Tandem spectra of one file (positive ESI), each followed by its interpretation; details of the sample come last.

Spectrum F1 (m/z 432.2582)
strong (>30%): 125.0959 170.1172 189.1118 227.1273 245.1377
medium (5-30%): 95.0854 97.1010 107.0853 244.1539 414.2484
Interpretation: Composition C21H38NO8+; not identified further. Confidence 0.93. It comes off at 4.4 min.
Peak assignments: m/z 95.0854 C7H11+; m/z 97.1010 C7H13+; m/z 107.0853 C8H11+; m/z 125.0959 C8H13O+; m/z 170.1172 C9H16NO2+; m/z 189.1118 C9H17O4+; m/z 227.1273 C12H19O4+; m/z 244.1539 C12H22NO4+; m/z 245.1377 C12H21O5+; m/z 414.2484 C21H36NO7+ loss of H2O

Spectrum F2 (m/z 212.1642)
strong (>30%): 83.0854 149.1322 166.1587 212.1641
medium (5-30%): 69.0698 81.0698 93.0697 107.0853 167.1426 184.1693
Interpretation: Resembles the [M+H-H2O]+ spectrum of Dodecanedioic acid (O=C(O)CCCCCCCCCCC(=O)O, m/z 213.1485); the precursor differs by +HN -O. (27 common, 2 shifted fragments) That gives C12H22NO2+. Treat the relationship as a lead only. It comes off at 4.2 min.
Peak assignments: m/z 69.0698 C5H9+; m/z 81.0698 C6H9+; m/z 83.0854 C6H11+; m/z 93.0697 C7H9+; m/z 107.0853 C8H11+; m/z 149.1322 C11H17+ loss of CH5NO2; m/z 166.1587 C11H20N+ loss of CH2O2; m/z 167.1426 C11H19O+ loss of CH3NO; m/z 212.1641 C12H22NO2+ (precursor)

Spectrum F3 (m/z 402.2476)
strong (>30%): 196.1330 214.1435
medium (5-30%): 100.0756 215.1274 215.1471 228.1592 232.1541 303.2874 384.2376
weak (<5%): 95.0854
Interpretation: Likely formula C20H35NO7 ([M+H]+, ion C20H36NO7+). Confidence 0.88. It comes off at 4.5 min.
Chance of each structure for C20H35NO7 [M+H]+: O=C(O)CCCCCCCC(=O)NCCOC(=O)CCCCCCCC(=O)O (in silico): 14%; none of these: 86%
Peak assignments: m/z 95.0854 C7H11+; m/z 100.0756 C5H10NO+; m/z 196.1330 C11H18NO2+; m/z 214.1435 C11H20NO3+; m/z 215.1274 C11H19O4+; m/z 228.1592 C12H22NO3+; m/z 232.1541 C11H22NO4+; m/z 384.2376 C20H34NO6+ loss of H2O

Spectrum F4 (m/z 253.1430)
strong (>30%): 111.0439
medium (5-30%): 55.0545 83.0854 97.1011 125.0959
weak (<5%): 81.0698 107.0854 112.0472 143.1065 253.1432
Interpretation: Composition C14H21O4+; not identified further. Confidence 1.00. It comes off at 4.4 min.
Peak assignments: m/z 55.0545 C4H7+; m/z 83.0854 C6H11+; m/z 97.1011 C7H13+; m/z 107.0854 C8H11+; m/z 111.0439 C6H7O2+; m/z 125.0959 C8H13O+; m/z 253.1432 C14H21O4+ (precursor)

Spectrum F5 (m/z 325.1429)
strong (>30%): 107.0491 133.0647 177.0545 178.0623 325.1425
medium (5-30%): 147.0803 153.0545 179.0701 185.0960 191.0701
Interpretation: Composition C20H21O4+; not identified further. Confidence 0.99. It comes off at 4.5 min.
Peak assignments: m/z 107.0491 C7H7O+; m/z 133.0647 C9H9O+; m/z 147.0803 C10H11O+; m/z 153.0545 C8H9O3+; m/z 177.0545 C10H9O3+; m/z 178.0623 C10H10O3+•; m/z 179.0701 C10H11O3+; m/z 185.0960 C13H13O+; m/z 191.0701 C11H11O3+; m/z 325.1425 C20H21O4+ (precursor)

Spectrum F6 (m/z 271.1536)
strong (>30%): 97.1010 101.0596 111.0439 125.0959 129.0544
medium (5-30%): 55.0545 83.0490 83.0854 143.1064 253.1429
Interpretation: Composition C14H23O5+; not identified further. Confidence 1.00. It comes off at 4.4 min.
Peak assignments: m/z 55.0545 C4H7+; m/z 83.0490 C5H7O+; m/z 83.0854 C6H11+; m/z 97.1010 C7H13+; m/z 101.0596 C5H9O2+; m/z 111.0439 C6H7O2+; m/z 125.0959 C8H13O+; m/z 129.0544 C6H9O3+; m/z 143.1064 C8H15O2+; m/z 253.1429 C14H21O4+ loss of H2O

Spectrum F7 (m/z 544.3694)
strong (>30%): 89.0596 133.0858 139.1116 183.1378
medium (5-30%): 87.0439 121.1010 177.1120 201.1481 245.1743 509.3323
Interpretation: Likely formula C25H50O11 ([M+NH4]+, ion C25H54NO11+). Confidence 0.96. It comes off at 4.5 min.
Peak assignments: m/z 87.0439 C4H7O2+; m/z 89.0596 C4H9O2+; m/z 121.1010 C9H13+; m/z 133.0858 C6H13O3+; m/z 139.1116 C9H15O+; m/z 177.1120 C8H17O4+; m/z 183.1378 C11H19O2+; m/z 201.1481 C11H21O3+; m/z 245.1743 C13H25O4+; m/z 509.3323 C25H49O10+ loss of H2O + NH3

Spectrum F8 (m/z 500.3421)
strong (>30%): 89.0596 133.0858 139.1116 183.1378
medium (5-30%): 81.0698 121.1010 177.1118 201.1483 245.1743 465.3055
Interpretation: Likely formula C23H46O10 ([M+NH4]+, ion C23H50NO10+). Confidence 0.97. It comes off at 4.4 min.
Peak assignments: m/z 81.0698 C6H9+; m/z 89.0596 C4H9O2+; m/z 121.1010 C9H13+; m/z 133.0858 C6H13O3+; m/z 139.1116 C9H15O+; m/z 177.1118 C8H17O4+; m/z 183.1378 C11H19O2+; m/z 201.1483 C11H21O3+; m/z 245.1743 C13H25O4+; m/z 465.3055 C23H45O9+ loss of H2O + NH3

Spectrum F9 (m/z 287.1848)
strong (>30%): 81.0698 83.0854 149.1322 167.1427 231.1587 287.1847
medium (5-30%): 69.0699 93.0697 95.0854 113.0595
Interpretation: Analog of Dodecanedioic acid (O=C(O)CCCCCCCCCCC(=O)O); mass difference +56.0262, +C3H4O. (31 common, 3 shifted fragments) Ion C15H27O5+, neutral C15H26O5. The scaffold is a hypothesis. It comes off at 4.5 min.
Peak assignments: m/z 69.0699 C5H9+; m/z 81.0698 C6H9+; m/z 83.0854 C6H11+; m/z 93.0697 C7H9+; m/z 95.0854 C7H11+; m/z 113.0595 C6H9O2+; m/z 149.1322 C11H17+; m/z 167.1427 C11H19O+; m/z 231.1587 C12H23O4+ loss of C3H4O; m/z 287.1847 C15H27O5+ (precursor)

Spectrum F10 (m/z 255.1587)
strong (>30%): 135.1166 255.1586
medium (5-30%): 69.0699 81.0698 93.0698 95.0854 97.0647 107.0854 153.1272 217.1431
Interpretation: Composition C14H23O4+; not identified further. Confidence 0.93. It comes off at 4.1 min.
Peak assignments: m/z 69.0699 C5H9+; m/z 81.0698 C6H9+; m/z 93.0698 C7H9+; m/z 95.0854 C7H11+; m/z 97.0647 C6H9O+; m/z 107.0854 C8H11+; m/z 135.1166 C10H15+; m/z 153.1272 C10H17O+; m/z 217.1431 C11H21O4+ loss of C3H2; m/z 255.1586 C14H23O4+ (precursor)

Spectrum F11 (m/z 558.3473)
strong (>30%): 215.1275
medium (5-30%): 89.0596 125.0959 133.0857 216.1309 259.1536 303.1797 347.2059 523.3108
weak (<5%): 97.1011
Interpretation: Likely formula C25H48O12 ([M+NH4]+, ion C25H52NO12+). Confidence 1.00. It comes off at 4.3 min.
Chance of each structure for C25H48O12 [M+NH4]+: O=C(O)CCCCCCCC(=O)OCCOCCOCCOCCOCCOCCOCCOCCO (in silico): 13%; O=C(CCCCCCCC(=O)OCCOCCOCCOCCO)OCCOCCOCCOCCO (in silico): 9%; none of these: 78%
Peak assignments: m/z 89.0596 C4H9O2+; m/z 125.0959 C8H13O+; m/z 133.0857 C6H13O3+; m/z 215.1275 C11H19O4+; m/z 259.1536 C13H23O5+; m/z 303.1797 C15H27O6+; m/z 523.3108 C25H47O11+ loss of H2O + NH3

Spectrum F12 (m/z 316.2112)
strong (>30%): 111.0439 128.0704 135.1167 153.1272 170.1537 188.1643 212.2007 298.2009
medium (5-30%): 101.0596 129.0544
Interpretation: Likely formula C16H29NO5 ([M+H]+, ion C16H30NO5+). Confidence 0.77. It comes off at 4.5 min.
Peak assignments: m/z 101.0596 C5H9O2+; m/z 111.0439 C6H7O2+; m/z 128.0704 C6H10NO2+; m/z 129.0544 C6H9O3+; m/z 135.1167 C10H15+; m/z 153.1272 C10H17O+; m/z 170.1537 C10H20NO+; m/z 188.1643 C10H22NO2+; m/z 212.2007 C13H26NO+; m/z 298.2009 C16H28NO4+ loss of H2O

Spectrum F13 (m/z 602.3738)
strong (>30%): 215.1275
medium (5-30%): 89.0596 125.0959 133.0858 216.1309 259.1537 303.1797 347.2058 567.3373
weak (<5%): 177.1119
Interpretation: Likely formula C27H52O13 ([M+NH4]+, ion C27H56NO13+). Confidence 0.98. It comes off at 4.3 min.
Chance of each structure for C27H52O13 [M+NH4]+: O=C(O)CCCCCCCC(=O)OCCOCCOCCOCCOCCOCCOCCOCCOCCO (in silico): 15%; O=C(CCCCCCCC(=O)OCCOCCOCCOCCOCCO)OCCOCCOCCOCCO (in silico): 7%; none of these: 78%
Peak assignments: m/z 89.0596 C4H9O2+; m/z 125.0959 C8H13O+; m/z 133.0858 C6H13O3+; m/z 177.1119 C8H17O4+; m/z 215.1275 C11H19O4+; m/z 259.1537 C13H23O5+; m/z 303.1797 C15H27O6+; m/z 567.3373 C27H51O12+ loss of H2O + NH3

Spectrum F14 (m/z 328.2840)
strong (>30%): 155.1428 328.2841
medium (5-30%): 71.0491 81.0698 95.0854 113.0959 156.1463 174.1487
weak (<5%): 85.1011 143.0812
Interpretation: Composition C19H38NO3+; not identified further. Confidence 0.99. It comes off at 4.4 min.
Peak assignments: m/z 71.0491 C4H7O+; m/z 81.0698 C6H9+; m/z 95.0854 C7H11+; m/z 113.0959 C7H13O+; m/z 155.1428 C10H19O+; m/z 174.1487 C9H20NO2+; m/z 328.2841 C19H38NO3+ (precursor)

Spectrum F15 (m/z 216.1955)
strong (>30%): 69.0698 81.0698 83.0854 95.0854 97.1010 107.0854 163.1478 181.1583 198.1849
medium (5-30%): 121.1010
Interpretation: Composition C12H26NO2+; not identified further. Class: Fatty Acyls. Confidence 1.00. It comes off at 4.3 min.
Peak assignments: m/z 69.0698 C5H9+; m/z 81.0698 C6H9+; m/z 83.0854 C6H11+; m/z 95.0854 C7H11+; m/z 97.1010 C7H13+; m/z 107.0854 C8H11+; m/z 121.1010 C9H13+ loss of C3H13NO2; m/z 163.1478 C12H19+ loss of 2 H2O + NH3; m/z 181.1583 C12H21O+ loss of H2O + NH3; m/z 198.1849 C12H24NO+ loss of H2O

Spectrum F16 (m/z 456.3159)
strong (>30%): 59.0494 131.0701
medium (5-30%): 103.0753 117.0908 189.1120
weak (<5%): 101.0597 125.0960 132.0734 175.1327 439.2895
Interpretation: Likely formula C21H42O9 ([M+NH4]+, ion C21H46NO9+). Confidence 0.97. It comes off at 4.5 min.
Chance of each structure for C21H42O9 [M+NH4]+: CC(O)COC(C)COC(C)COC(C)COC(C)COC(C)COC(C)C(=O)O (in silico): 15%; CC(O)COC(C)COC(C)COC(C)COC(C)COC(C)COCCC(=O)O: 5%; none of these: 80%
Peak assignments: m/z 59.0494 C3H7O+; m/z 103.0753 C5H11O2+; m/z 117.0908 C6H13O2+; m/z 131.0701 C6H11O3+; m/z 175.1327 C9H19O3+; m/z 189.1120 C9H17O4+; m/z 439.2895 C21H43O9+ loss of NH3

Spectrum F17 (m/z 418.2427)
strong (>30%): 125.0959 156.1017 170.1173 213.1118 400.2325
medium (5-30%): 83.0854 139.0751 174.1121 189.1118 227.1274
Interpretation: Composition C20H36NO8+; not identified further. Confidence 1.00. It comes off at 4.2 min.
Peak assignments: m/z 83.0854 C6H11+; m/z 125.0959 C8H13O+; m/z 139.0751 C8H11O2+; m/z 156.1017 C8H14NO2+; m/z 170.1173 C9H16NO2+; m/z 174.1121 C8H16NO3+; m/z 189.1118 C9H17O4+; m/z 213.1118 C11H17O4+; m/z 227.1274 C12H19O4+; m/z 400.2325 C20H34NO7+ loss of H2O

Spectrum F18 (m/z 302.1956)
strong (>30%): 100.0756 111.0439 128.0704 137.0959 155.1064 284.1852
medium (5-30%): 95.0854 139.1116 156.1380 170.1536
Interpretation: Composition C15H28NO5+; not identified further. Confidence 1.00. It comes off at 4.3 min.
Peak assignments: m/z 95.0854 C7H11+; m/z 100.0756 C5H10NO+; m/z 111.0439 C6H7O2+; m/z 128.0704 C6H10NO2+; m/z 137.0959 C9H13O+; m/z 139.1116 C9H15O+; m/z 155.1064 C9H15O2+; m/z 156.1380 C9H18NO+; m/z 170.1536 C10H20NO+; m/z 284.1852 C15H26NO4+ loss of H2O

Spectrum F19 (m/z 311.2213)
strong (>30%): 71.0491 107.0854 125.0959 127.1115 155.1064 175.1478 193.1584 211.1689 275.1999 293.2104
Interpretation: Composition C18H31O4+; not identified further. Confidence 1.00. It comes off at 4.2 min.
Peak assignments: m/z 71.0491 C4H7O+; m/z 107.0854 C8H11+; m/z 125.0959 C8H13O+; m/z 127.1115 C8H15O+; m/z 155.1064 C9H15O2+; m/z 175.1478 C13H19+; m/z 193.1584 C13H21O+; m/z 211.1689 C13H23O2+; m/z 275.1999 C18H27O2+ loss of 2 H2O; m/z 293.2104 C18H29O3+ loss of H2O

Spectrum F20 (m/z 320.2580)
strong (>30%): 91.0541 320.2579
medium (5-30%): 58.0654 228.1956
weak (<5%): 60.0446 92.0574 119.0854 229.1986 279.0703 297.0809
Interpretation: Likely formula C20H34NO2 ([M]+, ion C20H34NO2+). Confidence 0.94. It comes off at 4.4 min.
Chance of each structure for C20H34NO2 [M]+: C[N+](C)(CCCCCCCCCCC(=O)O)Cc1ccccc1 (in silico): 17%; none of these: 83%
Peak assignments: m/z 58.0654 C3H8N+; m/z 91.0541 C7H7+; m/z 228.1956 C13H26NO2+ loss of C7H8; m/z 320.2579 C20H34NO2+ (precursor)

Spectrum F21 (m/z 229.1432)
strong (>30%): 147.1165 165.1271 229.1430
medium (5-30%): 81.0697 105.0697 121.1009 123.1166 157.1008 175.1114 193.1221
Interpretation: C12H20O4, seen as [M+H]+: FA 12:2;O2. Only the carbons, unsaturation and extra oxygens of the chain are known. It comes off at 4.3 min.
Peak assignments: m/z 81.0697 C6H9+; m/z 105.0697 C8H9+; m/z 121.1009 C9H13+; m/z 123.1166 C9H15+; m/z 147.1165 C11H15+ loss of CH6O4; m/z 157.1008 C12H13+ loss of H8O4; m/z 165.1271 C11H17O+ loss of CH2O2 + H2O; m/z 175.1114 C12H15O+ loss of 3 H2O; m/z 193.1221 C12H17O2+ loss of 2 H2O; m/z 229.1430 C12H21O4+ (precursor)

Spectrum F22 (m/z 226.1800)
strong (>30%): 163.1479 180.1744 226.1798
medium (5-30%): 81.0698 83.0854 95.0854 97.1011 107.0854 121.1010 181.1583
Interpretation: Composition C13H24NO2+; not identified further. Confidence 1.00. It comes off at 4.5 min.
Peak assignments: m/z 81.0698 C6H9+; m/z 83.0854 C6H11+; m/z 95.0854 C7H11+; m/z 97.1011 C7H13+; m/z 107.0854 C8H11+; m/z 121.1010 C9H13+; m/z 163.1479 C12H19+ loss of CH5NO2; m/z 180.1744 C12H22N+ loss of CH2O2; m/z 181.1583 C12H21O+ loss of CH3NO; m/z 226.1798 C13H24NO2+ (precursor)

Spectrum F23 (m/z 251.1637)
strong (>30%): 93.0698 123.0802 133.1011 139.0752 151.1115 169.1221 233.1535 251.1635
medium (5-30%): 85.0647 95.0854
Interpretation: Composition C15H23O3+; not identified further. Confidence 1.00. It comes off at 4.4 min.
Peak assignments: m/z 85.0647 C5H9O+; m/z 93.0698 C7H9+; m/z 95.0854 C7H11+; m/z 123.0802 C8H11O+; m/z 133.1011 C10H13+; m/z 139.0752 C8H11O2+; m/z 151.1115 C10H15O+; m/z 169.1221 C10H17O2+ loss of C5H6O; m/z 233.1535 C15H21O2+ loss of H2O; m/z 251.1635 C15H23O3+ (precursor)

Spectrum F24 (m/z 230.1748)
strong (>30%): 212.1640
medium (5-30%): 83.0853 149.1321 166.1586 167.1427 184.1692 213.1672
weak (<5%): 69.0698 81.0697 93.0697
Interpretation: Likely formula C12H23NO3 ([M+H]+, ion C12H24NO3+). Class: Fatty Acyls. Confidence 0.98. It comes off at 4.2 min.
Chance of each structure for C12H23NO3 [M+H]+: 12-amino-12-oxododecanoic acid, NC(=O)CCCCCCCCCCC(=O)O (in silico): 21%; none of these: 79%
Peak assignments: m/z 69.0698 C5H9+; m/z 81.0697 C6H9+; m/z 83.0853 C6H11+; m/z 93.0697 C7H9+; m/z 149.1321 C11H17+ loss of CH7NO3; m/z 166.1586 C11H20N+ loss of CH2O2 + H2O; m/z 167.1427 C11H19O+ loss of CH5NO2; m/z 184.1692 C11H22NO+ loss of CH2O2; m/z 212.1640 C12H22NO2+ loss of H2O

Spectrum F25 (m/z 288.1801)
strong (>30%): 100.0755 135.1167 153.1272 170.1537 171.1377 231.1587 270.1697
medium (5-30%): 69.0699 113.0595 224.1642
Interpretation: Likely formula C14H25NO5 ([M+H]+, ion C14H26NO5+). Confidence 0.93. It comes off at 4.1 min.
Chance of each structure for C14H25NO5 [M+H]+: O=C(O)CCCCCCCCCCC(=O)NCC(=O)O (in silico): 13%; 10-(3-carboxypropanoylamino)decanoic acid, O=C(O)CCCCCCCCCNC(=O)CCC(=O)O: 5%; none of these: 82%
Peak assignments: m/z 69.0699 C5H9+; m/z 100.0755 C5H10NO+; m/z 113.0595 C6H9O2+; m/z 135.1167 C10H15+; m/z 153.1272 C10H17O+; m/z 170.1537 C10H20NO+; m/z 171.1377 C10H19O2+; m/z 224.1642 C13H22NO2+ loss of CH2O2 + H2O; m/z 231.1587 C12H23O4+ loss of C2H3NO; m/z 270.1697 C14H24NO4+ loss of H2O

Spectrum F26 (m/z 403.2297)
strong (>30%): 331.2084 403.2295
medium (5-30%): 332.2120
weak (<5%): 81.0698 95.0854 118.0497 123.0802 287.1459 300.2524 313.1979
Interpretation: Likely formula C18H36O8 ([M+Na]+, ion C18H36NaO8+). Confidence 0.91. It comes off at 4.1 min.
Chance of each structure for C18H36O8 [M+Na]+: CCC(C)COCCOCCOCCOCCOCCOCCC(=O)O: 30%; CCCCCOCCOCCOCCOCCOCCOCCC(=O)O: 30%; none of these: 40%
Peak assignments: m/z 313.1979 C15H30NaO5+ loss of C3H6O3; m/z 331.2084 C15H32NaO6+ loss of C3H4O2; m/z 403.2295 C18H36NaO8+ (precursor)

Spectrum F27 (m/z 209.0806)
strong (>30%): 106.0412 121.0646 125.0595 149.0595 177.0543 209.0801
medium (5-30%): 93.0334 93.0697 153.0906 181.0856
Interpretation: Composition C11H13O4+; not identified further. Confidence 1.00. It comes off at 4.2 min.
Peak assignments: m/z 93.0334 C6H5O+; m/z 93.0697 C7H9+; m/z 106.0412 C7H6O+•; m/z 121.0646 C8H9O+ loss of C3H4O3; m/z 125.0595 C7H9O2+ loss of C4H4O2; m/z 149.0595 C9H9O2+ loss of C2H4O2; m/z 153.0906 C9H13O2+ loss of C2O2; m/z 177.0543 C10H9O3+ loss of CH4O; m/z 181.0856 C10H13O3+ loss of CO; m/z 209.0801 C11H13O4+ (precursor)

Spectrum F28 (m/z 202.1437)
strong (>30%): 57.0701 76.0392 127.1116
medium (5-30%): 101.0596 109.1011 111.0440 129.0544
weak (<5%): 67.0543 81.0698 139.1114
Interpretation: Likely formula C10H19NO3 ([M+H]+, ion C10H20NO3+). Confidence 0.99. It comes off at 4.2 min.
Chance of each structure for C10H19NO3 [M+H]+: Capryloylglycine, CCCCCCCC(=O)NCC(=O)O: 49%; none of these: 51%
Peak assignments: m/z 57.0701 C4H9+; m/z 67.0543 C5H7+; m/z 76.0392 C2H6NO2+; m/z 81.0698 C6H9+; m/z 101.0596 C5H9O2+; m/z 109.1011 C8H13+ loss of C2H7NO3; m/z 111.0440 C6H7O2+ loss of C4H13NO; m/z 127.1116 C8H15O+ loss of C2H5NO2; m/z 129.0544 C6H9O3+ loss of C4H11N

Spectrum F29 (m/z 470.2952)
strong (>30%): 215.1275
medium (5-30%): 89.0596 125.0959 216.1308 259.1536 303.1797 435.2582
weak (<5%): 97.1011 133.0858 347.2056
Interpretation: Likely formula C21H40O10 ([M+NH4]+, ion C21H44NO10+). Confidence 0.97. It comes off at 4.2 min.
Chance of each structure for C21H40O10 [M+NH4]+: O=C(O)CCCCCCCC(=O)OCCOCCOCCOCCOCCOCCO (in silico): 21%; none of these: 79%
Peak assignments: m/z 89.0596 C4H9O2+; m/z 125.0959 C8H13O+; m/z 215.1275 C11H19O4+; m/z 435.2582 C21H39O9+ loss of H2O + NH3

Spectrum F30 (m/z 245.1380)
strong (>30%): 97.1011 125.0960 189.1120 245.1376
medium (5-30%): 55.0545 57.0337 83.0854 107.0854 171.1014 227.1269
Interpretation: Composition C12H21O5+; not identified further. Confidence 1.00. It comes off at 4.4 min.
Peak assignments: m/z 55.0545 C4H7+; m/z 57.0337 C3H5O+; m/z 83.0854 C6H11+; m/z 97.1011 C7H13+; m/z 107.0854 C8H11+; m/z 125.0960 C8H13O+; m/z 171.1014 C9H15O3+ loss of C3H6O2; m/z 189.1120 C9H17O4+ loss of C3H4O; m/z 227.1269 C12H19O4+ loss of H2O; m/z 245.1376 C12H21O5+ (precursor)

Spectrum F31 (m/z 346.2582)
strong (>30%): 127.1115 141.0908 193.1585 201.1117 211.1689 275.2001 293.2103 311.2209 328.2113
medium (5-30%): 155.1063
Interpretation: Composition C18H36NO5+; not identified further. Confidence 0.96. It comes off at 4.2 min.
Peak assignments: m/z 127.1115 C8H15O+; m/z 141.0908 C8H13O2+; m/z 155.1063 C9H15O2+; m/z 201.1117 C10H17O4+; m/z 211.1689 C13H23O2+; m/z 275.2001 C18H27O2+ loss of H9NO3; m/z 293.2103 C18H29O3+ loss of 2 H2O + NH3; m/z 311.2209 C18H31O4+ loss of H2O + NH3

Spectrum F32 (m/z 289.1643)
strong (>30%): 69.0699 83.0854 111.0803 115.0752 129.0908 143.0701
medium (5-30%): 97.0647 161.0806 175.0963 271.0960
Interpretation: Likely formula C14H24O6 ([M+H]+, ion C14H25O6+). Confidence 0.94. It comes off at 4.3 min.
Peak assignments: m/z 69.0699 C5H9+; m/z 83.0854 C6H11+; m/z 97.0647 C6H9O+; m/z 111.0803 C7H11O+; m/z 115.0752 C6H11O2+; m/z 129.0908 C7H13O2+; m/z 143.0701 C7H11O3+; m/z 161.0806 C7H13O4+; m/z 175.0963 C8H15O4+

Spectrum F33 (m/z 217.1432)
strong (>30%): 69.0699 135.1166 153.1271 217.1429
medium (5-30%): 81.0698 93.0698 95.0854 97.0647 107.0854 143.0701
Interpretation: Composition C11H21O4+; not identified further. Confidence 1.00. It comes off at 4.3 min.
Peak assignments: m/z 69.0699 C5H9+; m/z 81.0698 C6H9+; m/z 93.0698 C7H9+; m/z 95.0854 C7H11+; m/z 97.0647 C6H9O+; m/z 107.0854 C8H11+; m/z 135.1166 C10H15+ loss of CH6O4; m/z 143.0701 C7H11O3+ loss of C4H10O; m/z 153.1271 C10H17O+ loss of CH2O2 + H2O; m/z 217.1429 C11H21O4+ (precursor)

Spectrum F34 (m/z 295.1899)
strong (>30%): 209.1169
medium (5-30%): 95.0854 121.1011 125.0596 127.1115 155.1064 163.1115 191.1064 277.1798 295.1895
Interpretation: Likely formula C17H26O4 ([M+H]+, ion C17H27O4+). Confidence 0.88. It comes off at 4.3 min.
Peak assignments: m/z 95.0854 C7H11+; m/z 121.1011 C9H13+; m/z 125.0596 C7H9O2+; m/z 127.1115 C8H15O+; m/z 155.1064 C9H15O2+; m/z 163.1115 C11H15O+; m/z 191.1064 C12H15O2+; m/z 209.1169 C12H17O3+ loss of C5H10O; m/z 277.1798 C17H25O3+ loss of H2O; m/z 295.1895 C17H27O4+ (precursor)

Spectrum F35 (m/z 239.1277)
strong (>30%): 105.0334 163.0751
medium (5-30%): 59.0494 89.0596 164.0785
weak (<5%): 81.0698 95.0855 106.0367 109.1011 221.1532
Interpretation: Likely formula C13H18O4 ([M+H]+, ion C13H19O4+). Class: Benzene and substituted derivatives. Confidence 0.95. It comes off at 4.5 min.
Peak assignments: m/z 59.0494 C3H7O+; m/z 89.0596 C4H9O2+; m/z 95.0855 C7H11+; m/z 105.0334 C7H5O+; m/z 163.0751 C10H11O2+ loss of C3H8O2

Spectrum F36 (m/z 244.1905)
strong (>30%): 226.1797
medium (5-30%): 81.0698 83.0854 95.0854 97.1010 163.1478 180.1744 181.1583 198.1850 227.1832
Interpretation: Likely formula C13H25NO3 ([M+H]+, ion C13H26NO3+). Class: Fatty Acyls. Confidence 0.99. It comes off at 4.5 min.
Chance of each structure for C13H25NO3 [M+H]+: 13-amino-13-oxotridecanoic acid, NC(=O)CCCCCCCCCCCC(=O)O (in silico): 21%; none of these: 79%
Peak assignments: m/z 81.0698 C6H9+; m/z 83.0854 C6H11+; m/z 95.0854 C7H11+; m/z 97.1010 C7H13+; m/z 163.1478 C12H19+ loss of CH7NO3; m/z 180.1744 C12H22N+ loss of CH2O2 + H2O; m/z 181.1583 C12H21O+ loss of CH5NO2; m/z 198.1850 C12H24NO+ loss of CH2O2; m/z 226.1797 C13H24NO2+ loss of H2O

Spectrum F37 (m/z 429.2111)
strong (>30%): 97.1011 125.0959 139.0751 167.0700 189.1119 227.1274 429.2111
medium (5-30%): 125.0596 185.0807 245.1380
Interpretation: Composition C21H33O9+; not identified further. Confidence 0.95. It comes off at 4.2 min.
Peak assignments: m/z 97.1011 C7H13+; m/z 125.0596 C7H9O2+; m/z 125.0959 C8H13O+; m/z 139.0751 C8H11O2+; m/z 167.0700 C9H11O3+; m/z 185.0807 C9H13O4+; m/z 189.1119 C9H17O4+; m/z 227.1274 C12H19O4+; m/z 245.1380 C12H21O5+; m/z 429.2111 C21H33O9+ (precursor)

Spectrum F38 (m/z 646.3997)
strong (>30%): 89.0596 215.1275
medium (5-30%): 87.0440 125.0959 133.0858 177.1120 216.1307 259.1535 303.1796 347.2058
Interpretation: Likely formula C29H56O14 ([M+NH4]+, ion C29H60NO14+). Confidence 0.98. It comes off at 4.4 min.
Chance of each structure for C29H56O14 [M+NH4]+: O=C(O)CCCCCCCC(=O)OCCOCCOCCOCCOCCOCCOCCOCCOCCOCCO (in silico): 16%; none of these: 84%
Peak assignments: m/z 87.0440 C4H7O2+; m/z 89.0596 C4H9O2+; m/z 125.0959 C8H13O+; m/z 133.0858 C6H13O3+; m/z 177.1120 C8H17O4+; m/z 215.1275 C11H19O4+; m/z 259.1535 C13H23O5+; m/z 303.1796 C15H27O6+; m/z 347.2058 C17H31O7+

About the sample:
Source given for the study: built environment
Instrument: Q Exactive
Study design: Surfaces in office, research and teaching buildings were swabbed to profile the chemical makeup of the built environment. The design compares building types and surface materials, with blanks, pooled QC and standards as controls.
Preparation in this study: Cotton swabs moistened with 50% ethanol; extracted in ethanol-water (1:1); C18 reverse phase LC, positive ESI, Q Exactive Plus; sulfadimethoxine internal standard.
Material: metal surface swab
Method: C18 positive ESI Q Exactive Plus
Extract: 50% ethanol
Setting: research building
Surface location: stair_handrail
Data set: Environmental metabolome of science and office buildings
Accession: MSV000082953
